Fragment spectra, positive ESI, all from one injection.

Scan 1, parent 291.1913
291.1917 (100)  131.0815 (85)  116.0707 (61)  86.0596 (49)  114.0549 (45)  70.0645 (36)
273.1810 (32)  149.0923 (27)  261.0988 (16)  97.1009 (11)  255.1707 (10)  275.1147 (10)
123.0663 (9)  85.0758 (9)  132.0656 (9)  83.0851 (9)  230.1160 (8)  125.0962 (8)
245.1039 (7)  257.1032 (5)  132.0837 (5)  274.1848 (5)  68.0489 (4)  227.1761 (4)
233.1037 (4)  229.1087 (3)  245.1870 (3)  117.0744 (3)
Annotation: Likely formula C13H26N2O5 ([M+H]+, ion C13H27N2O5+). Likely class: Carboxylic acids and derivatives. Retention time: 4.3 min.
Ranked candidates for C13H26N2O5 [M+H]+: 16% CCCCCC(O)CC(=O)N(O)CCCC(N)C(=O)O (in silico); 84% none of these
Peaks: 68.0489: C4H6N+; 70.0645: C4H8N+; 83.0851: C6H11+; 85.0758: C4H9N2+; 86.0596: C4H8NO+; 97.1009: C7H13+; 114.0549: C5H8NO2+; 116.0707: C5H10NO2+; 125.0962: C8H13O+; 131.0815: C5H11N2O2+; 132.0656: C5H10NO3+; 149.0923: C5H13N2O3+; 227.1761: C12H23N2O2+ (CH2O2 + H2O lost); 255.1707: C13H23N2O3+ (2 H2O lost); 273.1810: C13H25N2O4+ (H2O lost); 291.1917: C13H27N2O5+ (precursor)

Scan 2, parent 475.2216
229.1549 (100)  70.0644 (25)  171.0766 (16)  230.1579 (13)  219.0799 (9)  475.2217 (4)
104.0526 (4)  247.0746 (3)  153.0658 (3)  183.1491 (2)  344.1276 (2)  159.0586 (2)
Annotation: The ion is C20H35N4O7S+. Retention time: 4.4 min.
Peaks: 70.0644: C4H8N+; 171.0766: C7H11N2O3+; 229.1549: C11H21N2O3+; 475.2217: C20H35N4O7S+ (precursor)

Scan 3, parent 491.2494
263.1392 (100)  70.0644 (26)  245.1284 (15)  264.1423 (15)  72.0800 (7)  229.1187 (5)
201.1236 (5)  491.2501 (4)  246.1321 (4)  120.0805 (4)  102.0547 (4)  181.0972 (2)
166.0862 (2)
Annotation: The ion is C24H35N4O7+. Likely class: Carboxylic acids and derivatives. Retention time: 4.4 min.
Peaks: 70.0644: C4H8N+; 72.0800: C4H10N+; 201.1236: C9H17N2O3+; 229.1187: C10H17N2O4+; 245.1284: C14H17N2O2+; 263.1392: C14H19N2O3+; 491.2501: C24H35N4O7+ (precursor)

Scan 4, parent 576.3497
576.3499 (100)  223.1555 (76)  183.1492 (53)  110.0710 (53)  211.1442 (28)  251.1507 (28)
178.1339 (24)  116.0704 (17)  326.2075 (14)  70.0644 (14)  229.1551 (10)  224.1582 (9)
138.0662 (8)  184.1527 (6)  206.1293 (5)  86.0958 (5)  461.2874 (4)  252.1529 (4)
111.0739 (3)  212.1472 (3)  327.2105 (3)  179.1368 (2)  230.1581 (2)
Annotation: Likely formula C28H45N7O6 ([M+H]+, ion C28H46N7O6+). Likely class: Polypeptides. Retention time: 4.4 min.
Ranked candidates for C28H45N7O6 [M+H]+: 30% CC(C)CC(NC(=O)C1CCCN1C(=O)C(CC(C)C)NC(=O)C(N)Cc1cnc[nH]1)C(=O)N1CCCC1C(=O)O; 4% CC(C)CC(N)C(=O)NC(Cc1cnc[nH]1)C(=O)N1CCCC1C(=O)NC(CC(C)C)C(=O)N1CCCC1C(=O)O (in silico); 66% none of these
Peaks: 70.0644: C4H8N+; 86.0958: C5H12N+; 110.0710: C5H8N3+; 116.0704: C5H10NO2+; 138.0662: C6H8N3O+; 178.1339: C10H16N3+; 183.1492: C10H19N2O+; 206.1293: C11H16N3O+; 211.1442: C11H19N2O2+; 223.1555: C11H19N4O+; 229.1551: C11H21N2O3+; 251.1507: C12H19N4O2+; 461.2874: C23H37N6O4+; 576.3499: C28H46N7O6+ (precursor)

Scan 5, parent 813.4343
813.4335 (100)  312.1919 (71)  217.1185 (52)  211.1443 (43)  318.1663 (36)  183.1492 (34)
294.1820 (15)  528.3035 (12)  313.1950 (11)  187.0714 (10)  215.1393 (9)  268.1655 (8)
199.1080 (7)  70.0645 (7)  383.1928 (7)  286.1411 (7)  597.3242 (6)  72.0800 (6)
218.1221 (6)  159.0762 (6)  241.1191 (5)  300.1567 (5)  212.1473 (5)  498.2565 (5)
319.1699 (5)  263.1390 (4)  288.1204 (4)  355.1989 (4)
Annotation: Likely formula C36H60N8O13 ([M+H]+, ion C36H61N8O13+). Retention time: 4.5 min.
Peaks: 70.0645: C4H8N+; 72.0800: C4H10N+; 159.0762: C6H11N2O3+; 183.1492: C10H19N2O+; 187.0714: C7H11N2O4+; 199.1080: C9H15N2O3+; 211.1443: C11H19N2O2+; 215.1393: C10H19N2O3+; 217.1185: C9H17N2O4+; 263.1390: C14H19N2O3+; 268.1655: C13H22N3O3+; 286.1411: C13H16N7O+; 288.1204: C12H14N7O2+; 294.1820: C15H24N3O3+; 300.1567: C14H18N7O+; 498.2565: C22H36N5O8+; 813.4335: C36H61N8O13+ (precursor)

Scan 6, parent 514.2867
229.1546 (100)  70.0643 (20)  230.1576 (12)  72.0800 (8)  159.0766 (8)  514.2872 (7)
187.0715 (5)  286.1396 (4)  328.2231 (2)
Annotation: Likely formula C23H39N5O8 ([M+H]+, ion C23H40N5O8+). Retention time: 4.5 min.
Peaks: 70.0643: C4H8N+; 72.0800: C4H10N+; 159.0766: C6H11N2O3+; 187.0715: C7H11N2O4+; 229.1546: C11H21N2O3+; 286.1396: C12H20N3O5+; 514.2872: C23H40N5O8+ (precursor)

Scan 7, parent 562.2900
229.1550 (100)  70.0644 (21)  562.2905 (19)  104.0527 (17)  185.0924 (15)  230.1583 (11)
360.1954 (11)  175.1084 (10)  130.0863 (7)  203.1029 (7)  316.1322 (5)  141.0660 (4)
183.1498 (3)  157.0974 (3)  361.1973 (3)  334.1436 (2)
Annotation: Likely formula C24H43N5O8S ([M+H]+, ion C24H44N5O8S+). Retention time: 4.5 min.
Ranked candidates for C24H43N5O8S [M+H]+: 7% CSCCC(NC(=O)C(NC(=O)C(N)C(C)O)C(C)O)C(=O)N1CCCC1C(=O)NC(CC(C)C)C(=O)O (in silico); 5% CCC(C)C(NC(=O)C1CCCN1C(=O)C(CCSC)NC(=O)C(NC(=O)C(N)C(C)O)C(C)O)C(=O)O (in silico); 88% none of these
Peaks: 70.0644: C4H8N+; 104.0527: C4H10NS+; 130.0863: C6H12NO2+; 175.1084: C7H15N2O3+; 185.0924: C8H13N2O3+; 203.1029: C8H15N2O4+; 229.1550: C11H21N2O3+; 316.1322: C13H22N3O4S+; 360.1954: C16H30N3O4S+; 562.2905: C24H44N5O8S+ (precursor)

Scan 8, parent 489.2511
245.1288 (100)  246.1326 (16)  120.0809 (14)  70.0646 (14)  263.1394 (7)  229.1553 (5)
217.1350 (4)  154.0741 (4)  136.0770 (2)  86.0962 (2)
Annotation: The ion is C28H33N4O4+. Likely class: Carboxylic acids and derivatives. Retention time: 4.5 min.
Peaks: 70.0646: C4H8N+; 229.1553: C11H21N2O3+; 245.1288: C14H17N2O2+; 263.1394: C14H19N2O3+

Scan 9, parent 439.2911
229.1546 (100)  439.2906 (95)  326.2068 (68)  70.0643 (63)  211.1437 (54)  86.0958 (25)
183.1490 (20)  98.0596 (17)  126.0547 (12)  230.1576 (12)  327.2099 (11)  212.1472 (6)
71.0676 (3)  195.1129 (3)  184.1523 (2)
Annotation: Likely formula C22H38N4O5 ([M+H]+, ion C22H39N4O5+). Retention time: 4.7 min.
Ranked candidates for C22H38N4O5 [M+H]+: 4% CC(C)CC(N)C(=O)N1CCCC1C(=O)N1CCCC1C(=O)NC(CC(C)C)C(=O)O; 4% CCC(C)C(NC(=O)C1CCCN1C(=O)C1CCCN1C(=O)C(N)CC(C)C)C(=O)O (in silico); 3% CCC(C)C(N)C(=O)N1CCCC1C(=O)N1CCCC1C(=O)NC(C(=O)O)C(C)CC (in silico); 3% CCC(C)C(N)C(=O)N1CCCC1C(=O)N1CCCC1C(=O)NC(CC(C)C)C(=O)O (in silico); 86% none of these
Peaks: 70.0643: C4H8N+; 86.0958: C5H12N+; 98.0596: C5H8NO+; 126.0547: C6H8NO2+; 183.1490: C10H19N2O+; 211.1437: C11H19N2O2+; 229.1546: C11H21N2O3+; 326.2068: C16H28N3O4+; 439.2906: C22H39N4O5+ (precursor)

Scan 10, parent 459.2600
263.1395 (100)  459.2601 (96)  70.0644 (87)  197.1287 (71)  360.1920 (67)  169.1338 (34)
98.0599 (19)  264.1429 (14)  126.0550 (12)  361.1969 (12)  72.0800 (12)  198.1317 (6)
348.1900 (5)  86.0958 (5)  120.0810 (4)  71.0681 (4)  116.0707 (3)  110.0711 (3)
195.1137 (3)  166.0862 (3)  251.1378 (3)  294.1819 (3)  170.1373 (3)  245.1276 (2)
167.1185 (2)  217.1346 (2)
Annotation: Likely formula C24H34N4O5 ([M+H]+, ion C24H35N4O5+). Likely class: Polypeptides. Retention time: 4.8 min.
Ranked candidates for C24H34N4O5 [M+H]+: 22% CC(C)C(N)C(=O)N1CCCC1C(=O)N1CCCC1C(=O)NC(Cc1ccccc1)C(=O)O (in silico); 78% none of these
Peaks: 70.0644: C4H8N+; 72.0800: C4H10N+; 86.0958: C5H12N+; 98.0599: C5H8NO+; 126.0550: C6H8NO2+; 169.1338: C9H17N2O+; 197.1287: C10H17N2O2+; 263.1395: C14H19N2O3+; 360.1920: C19H26N3O4+ (C5H9NO lost); 459.2601: C24H35N4O5+ (precursor)

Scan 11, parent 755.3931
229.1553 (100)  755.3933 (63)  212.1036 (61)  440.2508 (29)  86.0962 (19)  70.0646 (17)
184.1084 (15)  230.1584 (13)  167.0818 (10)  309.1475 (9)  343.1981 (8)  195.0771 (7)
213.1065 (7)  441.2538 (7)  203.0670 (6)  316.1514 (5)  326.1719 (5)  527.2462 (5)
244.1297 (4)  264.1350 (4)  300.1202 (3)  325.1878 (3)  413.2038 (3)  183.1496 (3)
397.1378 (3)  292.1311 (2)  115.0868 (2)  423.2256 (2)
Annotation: Likely formula C33H54N8O12 ([M+H]+, ion C33H55N8O12+). Retention time: 5.0 min.
Peaks: 70.0646: C4H8N+; 86.0962: C5H12N+; 167.0818: C8H11N2O2+; 184.1084: C8H14N3O2+; 195.0771: C9H11N2O3+; 212.1036: C9H14N3O3+; 229.1553: C11H21N2O3+; 309.1475: C20H21O3+; 440.2508: C20H34N5O6+; 527.2462: C22H35N6O9+; 755.3933: C33H55N8O12+ (precursor)

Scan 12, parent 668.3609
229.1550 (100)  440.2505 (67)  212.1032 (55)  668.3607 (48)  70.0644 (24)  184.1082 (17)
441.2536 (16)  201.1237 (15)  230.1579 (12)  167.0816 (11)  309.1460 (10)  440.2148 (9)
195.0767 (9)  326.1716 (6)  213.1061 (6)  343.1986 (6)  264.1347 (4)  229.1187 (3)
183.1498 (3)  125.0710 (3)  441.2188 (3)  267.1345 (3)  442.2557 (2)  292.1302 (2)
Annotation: Likely formula C30H49N7O10 ([M+H]+, ion C30H50N7O10+). Likely class: Peptidomimetics. Retention time: 5.0 min.
Peaks: 70.0644: C4H8N+; 167.0816: C8H11N2O2+; 184.1082: C8H14N3O2+; 195.0767: C9H11N2O3+; 201.1237: C9H17N2O3+; 212.1032: C9H14N3O3+; 229.1550: C11H21N2O3+; 264.1347: C13H18N3O3+; 309.1460: C16H17N6O+; 440.2148: C19H30N5O7+; 668.3607: C30H50N7O10+ (precursor)

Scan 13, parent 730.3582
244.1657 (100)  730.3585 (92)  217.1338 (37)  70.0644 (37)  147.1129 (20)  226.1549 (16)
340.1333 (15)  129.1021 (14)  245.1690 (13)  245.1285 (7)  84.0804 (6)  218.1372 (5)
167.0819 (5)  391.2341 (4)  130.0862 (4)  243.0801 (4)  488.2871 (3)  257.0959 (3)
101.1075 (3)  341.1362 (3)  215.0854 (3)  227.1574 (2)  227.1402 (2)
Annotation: Likely formula C35H51N7O8S ([M+H]+, ion C35H52N7O8S+). Likely class: Carboxylic acids and derivatives. Retention time: 5.1 min.
Peaks: 70.0644: C4H8N+; 84.0804: C5H10N+; 129.1021: C6H13N2O+; 130.0862: C6H12NO2+; 147.1129: C6H15N2O2+; 167.0819: C8H11N2O2+; 217.1338: C13H17N2O+; 226.1549: C11H20N3O2+; 244.1657: C11H22N3O3+; 245.1285: C14H17N2O2+; 730.3585: C35H52N7O8S+ (precursor)

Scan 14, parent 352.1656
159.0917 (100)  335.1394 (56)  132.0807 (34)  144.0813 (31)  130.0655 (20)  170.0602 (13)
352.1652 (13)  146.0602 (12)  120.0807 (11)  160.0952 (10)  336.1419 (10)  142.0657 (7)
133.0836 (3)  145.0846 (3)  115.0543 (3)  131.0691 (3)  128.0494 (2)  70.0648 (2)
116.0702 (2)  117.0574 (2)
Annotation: [M+H]+, C20H21N3O3, NC(Cc1c[nH]c2ccccc12)C(=O)NC(Cc1ccccc1)C(=O)O, Trp-Phe [level 2]. Retention time: 5.2 min.
Peaks: 130.0655: C9H8N+ indolylmethyl (quinolinium); 132.0807: C9H10N+ (*Cc1c[nH]c2ccccc12); 142.0657: C10H8N+; 144.0813: C10H10N+; 146.0602: C9H8NO+; 159.0917: C10H11N2+ tryptophan immonium; 170.0602: C11H8NO+; 335.1394: C20H19N2O3+ (NH3 lost); 352.1652: C20H22N3O3+ (precursor)

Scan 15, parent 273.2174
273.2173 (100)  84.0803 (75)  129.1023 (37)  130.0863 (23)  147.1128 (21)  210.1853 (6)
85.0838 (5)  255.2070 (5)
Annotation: C14H28N2O3, seen as [M+H]+. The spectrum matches Lys-C8:0, CCCCCCCC(=O)NC(CCCCN)C(=O)O (MSI level 2). Retention time: 5.2 min.
Peaks: 84.0803: C5H10N+; 129.1023: C6H13N2O+; 130.0863: C6H12NO2+ (*C(CCCCN)C(=O)O); 147.1128: C6H15N2O2+ (*NC(CCCCN)C(=O)O); 210.1853: C13H24NO+ (CH5NO2 lost); 255.2070: C14H27N2O2+ (H2O lost); 273.2173: C14H29N2O3+ (precursor)

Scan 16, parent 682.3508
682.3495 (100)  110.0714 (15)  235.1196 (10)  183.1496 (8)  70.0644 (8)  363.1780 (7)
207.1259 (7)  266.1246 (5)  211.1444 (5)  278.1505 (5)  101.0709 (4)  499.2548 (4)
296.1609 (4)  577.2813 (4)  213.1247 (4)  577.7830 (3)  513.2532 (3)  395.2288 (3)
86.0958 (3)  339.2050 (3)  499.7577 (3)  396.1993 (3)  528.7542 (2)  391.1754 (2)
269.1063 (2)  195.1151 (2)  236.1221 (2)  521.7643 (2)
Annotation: Formula only (level 4): C38H44FN7O4, [M+H]+. Retention time: 5.2 min.
Peaks: 70.0644: C4H8N+; 86.0958: C5H12N+; 101.0709: C4H9N2O+; 183.1496: C10H19N2O+; 207.1259: C7H16FN4O2+; 213.1247: C7H18FN2O4+; 266.1246: C11H16N5O3+; 269.1063: C19H13N2+; 339.2050: C19H25N5O+•; 363.1780: C16H23N6O4+; 391.1754: C22H23N4O3+; 395.2288: C17H29N7O4+•; 396.1993: C27H25FN2+•; 499.2548: C35H32FN2+; 577.2813: C35H37N4O4+; 682.3495: C38H45FN7O4+ (precursor)

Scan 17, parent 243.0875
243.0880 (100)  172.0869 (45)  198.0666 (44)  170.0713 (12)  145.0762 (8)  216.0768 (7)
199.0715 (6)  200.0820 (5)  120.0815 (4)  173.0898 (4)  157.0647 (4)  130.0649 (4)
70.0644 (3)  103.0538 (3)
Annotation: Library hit: lumichrome; C12H10N4O2; [M+H]+; Cc1cc2nc3[nH]c(=O)[nH]c(=O)c3nc2cc1C. Retention time: 5.4 min.
Peaks: 103.0538: C8H7+; 130.0649: C9H8N+; 145.0762: C9H9N2+ (C3H2N2O2 lost); 170.0713: C10H8N3+ (C2H3NO2 lost); 172.0869: C10H10N3+ (C2HNO2 lost); 198.0666: C11H8N3O+ (CH3NO lost); 200.0820: C11H10N3O+ (HNCO lost); 216.0768: C11H10N3O2+ (HCN lost); 243.0880: C12H11N4O2+ (precursor)

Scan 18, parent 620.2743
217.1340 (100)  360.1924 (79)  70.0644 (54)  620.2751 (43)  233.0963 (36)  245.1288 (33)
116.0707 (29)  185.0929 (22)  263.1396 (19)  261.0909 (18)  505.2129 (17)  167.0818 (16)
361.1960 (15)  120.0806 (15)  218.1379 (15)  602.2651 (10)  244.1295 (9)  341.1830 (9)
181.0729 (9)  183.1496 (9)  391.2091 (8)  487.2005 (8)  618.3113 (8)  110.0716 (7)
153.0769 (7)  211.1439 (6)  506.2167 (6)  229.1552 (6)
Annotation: Likely formula C29H41N5O8S ([M+H]+, ion C29H42N5O8S+). Likely class: Polypeptides. Retention time: 5.4 min.
Ranked candidates for C29H41N5O8S [M+H]+: 22% CSCCC(NC(=O)C(N)CCC(=O)O)C(=O)N1CCCC1C(=O)NC(Cc1ccccc1)C(=O)N1CCCC1C(=O)O (in silico); 78% none of these
Peaks: 70.0644: C4H8N+; 110.0716: C5H8N3+; 116.0707: C5H10NO2+; 153.0769: C6H9N4O+; 167.0818: C8H11N2O2+; 181.0729: C7H9N4O2+; 183.1496: C10H19N2O+; 185.0929: C8H13N2O3+; 211.1439: C11H19N2O2+; 217.1340: C13H17N2O+; 229.1552: C11H21N2O3+; 244.1295: C10H18N3O4+; 245.1288: C14H17N2O2+; 263.1396: C14H19N2O3+; 391.2091: C26H31OS+; 487.2005: C24H31N4O5S+; 602.2651: C29H40N5O7S+ (H2O lost); 620.2751: C29H42N5O8S+ (precursor)

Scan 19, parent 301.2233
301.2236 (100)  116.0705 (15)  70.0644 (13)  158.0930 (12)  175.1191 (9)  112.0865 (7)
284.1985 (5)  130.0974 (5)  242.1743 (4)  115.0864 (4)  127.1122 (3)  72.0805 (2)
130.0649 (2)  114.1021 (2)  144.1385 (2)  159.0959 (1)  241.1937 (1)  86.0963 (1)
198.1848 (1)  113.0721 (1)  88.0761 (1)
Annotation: [M+H]+ of C14H28N4O3; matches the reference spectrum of CCCCCCCC(=O)NC(CCCN=C(N)N)C(=O)O. Retention time: 5.4 min.
Peaks: 70.0644: C4H8N+; 72.0805: C4H10N+; 88.0761: C4H10NO+; 112.0865: C5H10N3+; 114.1021: C5H12N3+; 115.0864: C5H11N2O+; 116.0705: C5H10NO2+; 127.1122: C8H15O+ (*C(=O)CCCCCCC); 130.0974: C5H12N3O+; 144.1385: C8H18NO+ (*NC(=O)CCCCCCC); 158.0930: C6H12N3O2+ (*C(CCCN=C(N)N)C(=O)O); 175.1191: C6H15N4O2+ (*NC(CCCN=C(N)N)C(=O)O); 198.1848: C12H24NO+; 242.1743: C13H24NO3+ (*CCCC(NC(=O)CCCCCCC)C(=O)O); 301.2236: C14H29N4O3+ (precursor)

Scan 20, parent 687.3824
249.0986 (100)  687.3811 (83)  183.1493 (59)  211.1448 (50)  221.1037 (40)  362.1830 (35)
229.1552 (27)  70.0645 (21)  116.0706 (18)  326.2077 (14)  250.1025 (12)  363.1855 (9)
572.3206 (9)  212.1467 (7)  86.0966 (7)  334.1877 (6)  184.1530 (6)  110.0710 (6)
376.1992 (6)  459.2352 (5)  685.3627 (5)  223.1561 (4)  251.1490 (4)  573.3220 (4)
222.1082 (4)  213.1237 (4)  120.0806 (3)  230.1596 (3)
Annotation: Likely formula C33H50N8O8 ([M+H]+, ion C33H51N8O8+). Likely class: Polypeptides. Retention time: 5.7 min.
Peaks: 70.0645: C4H8N+; 86.0966: C5H12N+; 110.0710: C5H8N3+; 116.0706: C5H10NO2+; 183.1493: C10H19N2O+; 211.1448: C11H19N2O2+; 221.1037: C10H13N4O2+; 223.1561: C11H19N4O+; 229.1552: C11H21N2O3+; 249.0986: C11H13N4O3+; 334.1877: C16H24N5O3+; 362.1830: C17H24N5O4+; 459.2352: C22H31N6O5+; 687.3811: C33H51N8O8+ (precursor)

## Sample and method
Source: Burkholderia
Instrument: impact
This injection: extract: solid-phase extraction; time: 48 h; strain: Burkholderia dolosa AU0645; medium: LB
Title: Burkholderia trimethoprim LB
Repository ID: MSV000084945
